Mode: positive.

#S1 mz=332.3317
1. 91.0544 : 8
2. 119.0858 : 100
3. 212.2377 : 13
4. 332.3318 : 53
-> Ion formula C23H42N+; adduct and structure open. Elutes at 732 s.
Fragment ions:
91.0544 = C7H7+
119.0858 = C9H11+
212.2377 = C14H30N+
332.3318 = C23H42N+ precursor

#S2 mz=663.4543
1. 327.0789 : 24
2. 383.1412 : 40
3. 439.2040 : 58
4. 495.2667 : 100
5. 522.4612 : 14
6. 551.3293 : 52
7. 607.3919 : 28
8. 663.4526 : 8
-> Tentative: Tris(2,4-di-tert-butylphenyl)phosphate (C42H63O4P, [M+H]+), CC(C)(C)c1ccc(OP(=O)(Oc2ccc(C(C)(C)C)cc2C(C)(C)C)Oc2ccc(C(C)(C)C)cc2C(C)(C)C)c(C(C)(C)C)c1, or a close isomer. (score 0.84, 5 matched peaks). Elutes at 784 s.
Fragment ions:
383.1412 = C22H24O4P+
439.2040 = C26H32O4P+
495.2667 = C30H40O4P+
551.3293 = C34H48O4P+
607.3919 = C38H56O4P+ (C4H8 lost)
663.4526 = C42H64O4P+ precursor

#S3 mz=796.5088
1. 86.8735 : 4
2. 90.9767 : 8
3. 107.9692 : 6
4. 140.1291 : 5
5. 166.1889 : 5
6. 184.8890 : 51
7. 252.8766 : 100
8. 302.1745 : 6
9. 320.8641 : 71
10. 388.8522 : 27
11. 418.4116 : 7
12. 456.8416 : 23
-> Unassigned. Elutes at 785 s.

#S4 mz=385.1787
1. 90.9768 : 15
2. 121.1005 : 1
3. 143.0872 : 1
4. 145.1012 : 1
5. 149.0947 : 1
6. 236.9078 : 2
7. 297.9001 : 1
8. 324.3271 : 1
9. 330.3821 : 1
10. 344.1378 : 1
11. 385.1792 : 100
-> No confident match or formula. Elutes at 786 s.

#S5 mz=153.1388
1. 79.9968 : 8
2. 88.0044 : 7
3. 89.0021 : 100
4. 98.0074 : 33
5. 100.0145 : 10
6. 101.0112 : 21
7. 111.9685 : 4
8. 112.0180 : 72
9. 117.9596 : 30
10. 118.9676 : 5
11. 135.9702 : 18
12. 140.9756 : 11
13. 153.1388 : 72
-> No confident match or formula. Elutes at 787 s.

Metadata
Source given for the study: environmental samples
Acquired on: Q Exactive
Material: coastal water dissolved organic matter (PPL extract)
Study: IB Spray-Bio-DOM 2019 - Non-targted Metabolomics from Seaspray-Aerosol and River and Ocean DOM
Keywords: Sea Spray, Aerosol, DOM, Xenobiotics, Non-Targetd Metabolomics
